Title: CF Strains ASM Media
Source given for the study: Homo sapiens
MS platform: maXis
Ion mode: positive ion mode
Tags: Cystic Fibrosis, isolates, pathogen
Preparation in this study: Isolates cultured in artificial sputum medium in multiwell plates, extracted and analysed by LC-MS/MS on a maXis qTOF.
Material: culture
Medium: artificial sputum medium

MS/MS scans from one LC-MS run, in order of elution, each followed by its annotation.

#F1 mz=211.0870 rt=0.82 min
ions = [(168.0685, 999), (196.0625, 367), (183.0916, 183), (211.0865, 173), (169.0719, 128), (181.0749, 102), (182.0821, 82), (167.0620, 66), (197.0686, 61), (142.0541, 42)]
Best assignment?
[M+H]+, C13H10N2O, Cn1c2cccc(=O)c-2nc2ccccc21, Pyocyanin [level 2]

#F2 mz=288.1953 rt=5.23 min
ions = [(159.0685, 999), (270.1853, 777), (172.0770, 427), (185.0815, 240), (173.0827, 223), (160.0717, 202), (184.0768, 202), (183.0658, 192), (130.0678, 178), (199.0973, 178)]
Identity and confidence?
Ion formula C18H26NO2+; adduct and structure open. (p = 0.93)

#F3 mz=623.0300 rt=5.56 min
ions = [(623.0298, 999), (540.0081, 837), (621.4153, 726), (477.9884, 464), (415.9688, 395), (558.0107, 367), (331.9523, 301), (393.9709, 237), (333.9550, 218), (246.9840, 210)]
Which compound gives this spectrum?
No confident match or formula.

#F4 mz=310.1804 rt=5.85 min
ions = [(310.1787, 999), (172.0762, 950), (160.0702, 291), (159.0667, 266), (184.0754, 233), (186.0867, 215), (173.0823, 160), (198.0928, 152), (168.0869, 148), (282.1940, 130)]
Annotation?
Ion formula C20H24NO2+; adduct and structure open. (p = 0.93)

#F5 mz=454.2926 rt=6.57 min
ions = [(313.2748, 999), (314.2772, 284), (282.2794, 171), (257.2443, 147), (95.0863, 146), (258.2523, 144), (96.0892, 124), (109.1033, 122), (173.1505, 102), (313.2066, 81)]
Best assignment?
Fragments are those of a lysophosphatidylethanolamine. Mass fits LPE 16:0, C21H44NO7P, as [M+H]+. Branching and the place of the chain on the backbone are not determined.

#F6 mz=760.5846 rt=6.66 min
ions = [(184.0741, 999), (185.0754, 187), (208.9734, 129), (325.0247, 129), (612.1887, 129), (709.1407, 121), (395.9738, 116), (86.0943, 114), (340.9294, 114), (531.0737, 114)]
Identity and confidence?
[M+H]+ of PC 34:1, C42H82NO8P (rule-based lipid annotation).

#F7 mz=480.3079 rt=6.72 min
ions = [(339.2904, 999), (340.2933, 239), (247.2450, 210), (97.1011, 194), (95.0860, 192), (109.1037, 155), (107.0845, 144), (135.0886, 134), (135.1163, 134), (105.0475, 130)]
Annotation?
[M+H]+ of LPE 18:1, C23H46NO7P (rule-based lipid annotation).

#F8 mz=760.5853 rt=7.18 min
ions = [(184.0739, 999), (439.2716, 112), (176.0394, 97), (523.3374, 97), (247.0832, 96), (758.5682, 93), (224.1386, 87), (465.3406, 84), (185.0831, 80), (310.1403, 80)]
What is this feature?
PC 34:1, C42H82NO8P, [M+H]+; phosphatidylcholine by its class-specific fragments.

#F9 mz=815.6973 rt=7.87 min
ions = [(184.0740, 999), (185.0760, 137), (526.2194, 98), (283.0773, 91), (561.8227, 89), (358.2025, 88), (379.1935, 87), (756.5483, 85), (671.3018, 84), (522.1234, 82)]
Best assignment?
Level 3: SM 42:1;O2 | C47H95N2O6P | [M+H]+.

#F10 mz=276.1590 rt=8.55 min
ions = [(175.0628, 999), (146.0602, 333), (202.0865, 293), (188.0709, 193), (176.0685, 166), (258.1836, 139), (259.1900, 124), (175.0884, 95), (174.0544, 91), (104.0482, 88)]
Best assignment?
Ion C16H22NO3+, likely [M+H]+ of C16H21NO3; structure open. (p = 0.92).
Possible structures for C16H21NO3 [M+H]+ (probability): 3-hydroxy-2-(7-hydroxyheptyl)-1H-quinolin-4-one, OCCCCCCCc1nc2ccccc2c(O)c1O (in silico) 10%; CCCC(O)CCCc1nc2ccccc2c(O)c1O (in silico) 3%; other 87%

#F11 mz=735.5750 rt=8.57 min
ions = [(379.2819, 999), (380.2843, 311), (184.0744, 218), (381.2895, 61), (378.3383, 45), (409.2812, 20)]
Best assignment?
Ion formula C42H80NaO8+; adduct and structure open. Class: Glycerolipids. (p = 0.95)

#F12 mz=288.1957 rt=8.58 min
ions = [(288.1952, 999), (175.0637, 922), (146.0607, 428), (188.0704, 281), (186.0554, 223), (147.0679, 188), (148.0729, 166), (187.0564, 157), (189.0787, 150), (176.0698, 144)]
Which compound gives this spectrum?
Ion formula C18H26NO2+; adduct and structure open. (p = 0.98)

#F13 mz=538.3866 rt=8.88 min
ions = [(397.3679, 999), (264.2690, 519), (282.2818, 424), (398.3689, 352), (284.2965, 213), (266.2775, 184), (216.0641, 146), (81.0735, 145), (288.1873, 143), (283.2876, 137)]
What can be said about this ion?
Fragments are those of a lysophosphatidylethanolamine. Mass fits LPE 22:0, C27H56NO7P, as [M+H]+.

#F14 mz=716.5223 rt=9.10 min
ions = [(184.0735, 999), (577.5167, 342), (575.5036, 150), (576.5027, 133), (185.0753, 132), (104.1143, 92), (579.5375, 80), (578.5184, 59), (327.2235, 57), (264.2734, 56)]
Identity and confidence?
Ion formula C39H75NO8P+; adduct and structure open. Class: Glycerophospholipids. (p = 0.99)

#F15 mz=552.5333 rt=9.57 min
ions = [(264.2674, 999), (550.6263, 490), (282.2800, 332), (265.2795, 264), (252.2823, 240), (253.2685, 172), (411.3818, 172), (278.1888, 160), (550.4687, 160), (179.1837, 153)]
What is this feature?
Lipid: Cer 18:1;O2/17:0 (C35H69NO3, [M+H]+).

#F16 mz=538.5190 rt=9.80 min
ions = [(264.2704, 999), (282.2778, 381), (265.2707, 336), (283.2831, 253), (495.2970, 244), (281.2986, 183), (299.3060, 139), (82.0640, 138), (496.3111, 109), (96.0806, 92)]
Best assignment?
Cer 18:1;O2/16:0, C34H67NO3, [M+H]+; ceramide by its class-specific fragments.

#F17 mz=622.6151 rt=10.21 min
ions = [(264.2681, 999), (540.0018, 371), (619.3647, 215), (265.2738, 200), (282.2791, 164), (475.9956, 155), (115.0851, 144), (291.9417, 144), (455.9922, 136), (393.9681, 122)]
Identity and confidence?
Lipid: Cer 18:1;O2/22:0 (C40H79NO3, [M+H]+).

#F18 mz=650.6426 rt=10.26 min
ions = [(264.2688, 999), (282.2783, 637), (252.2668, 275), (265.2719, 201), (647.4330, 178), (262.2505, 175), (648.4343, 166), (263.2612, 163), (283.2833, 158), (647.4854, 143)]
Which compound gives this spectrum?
Lipid: Cer 18:1;O2/24:0 (C42H83NO3, [M+H]+).

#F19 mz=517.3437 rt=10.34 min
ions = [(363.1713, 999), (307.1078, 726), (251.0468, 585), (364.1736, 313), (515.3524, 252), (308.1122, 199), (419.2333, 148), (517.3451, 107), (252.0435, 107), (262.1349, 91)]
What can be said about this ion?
Ion C31H50O4P+, likely [M+H]+ of C31H49O4P; structure open. (p = 0.90).
Possible structures for C31H49O4P [M+H]+ (probability): CC(C)OP(=O)(Oc1ccc(C(C)(C)C)cc1C(C)(C)C)Oc1ccc(C(C)(C)C)cc1C(C)(C)C (in silico) 14%; CCCOP(=O)(Oc1ccc(C(C)(C)C)cc1C(C)(C)C)Oc1ccc(C(C)(C)C)cc1C(C)(C)C (in silico) 6%; other 80%

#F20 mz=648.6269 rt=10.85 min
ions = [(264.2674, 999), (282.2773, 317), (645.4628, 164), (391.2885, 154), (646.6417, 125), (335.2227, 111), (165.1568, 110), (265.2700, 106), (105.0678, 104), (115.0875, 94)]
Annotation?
Cer 18:1;O2/24:1, C42H81NO3, [M+H]+; ceramide by its class-specific fragments. Double-bond positions are not determined.

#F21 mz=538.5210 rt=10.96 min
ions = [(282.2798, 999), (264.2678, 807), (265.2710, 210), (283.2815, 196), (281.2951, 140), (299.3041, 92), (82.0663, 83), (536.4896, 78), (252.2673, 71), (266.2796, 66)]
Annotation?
Lipid: Cer 18:1;O2/16:0 (C34H67NO3, [M+H]+).

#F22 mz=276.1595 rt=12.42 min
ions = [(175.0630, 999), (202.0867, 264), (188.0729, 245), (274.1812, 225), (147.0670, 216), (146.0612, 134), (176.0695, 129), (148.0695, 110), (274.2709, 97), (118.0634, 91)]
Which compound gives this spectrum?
Ion C16H22NO3+, likely [M+H]+ of C16H21NO3; structure open. (p = 0.94)

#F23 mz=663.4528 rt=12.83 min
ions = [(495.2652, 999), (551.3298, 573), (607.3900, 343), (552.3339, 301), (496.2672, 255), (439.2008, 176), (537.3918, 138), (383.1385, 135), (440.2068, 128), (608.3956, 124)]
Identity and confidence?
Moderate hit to Tris(2,4-di-tert-butylphenyl)phosphate, CC(C)(C)c1ccc(OP(=O)(Oc2ccc(C(C)(C)C)cc2C(C)(C)C)Oc2ccc(C(C)(C)C)cc2C(C)(C)C)c(C(C)(C)C)c1; C42H63O4P as [M+H]+. The formula is firmer than the structure.

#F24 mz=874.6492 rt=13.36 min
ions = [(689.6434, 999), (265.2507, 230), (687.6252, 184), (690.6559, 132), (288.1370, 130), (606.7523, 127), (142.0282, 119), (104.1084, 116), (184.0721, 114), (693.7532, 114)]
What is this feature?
Lipid: PS 42:1 (C48H92NO10P, [M+H]+). Sum composition; the individual chains are not resolved.
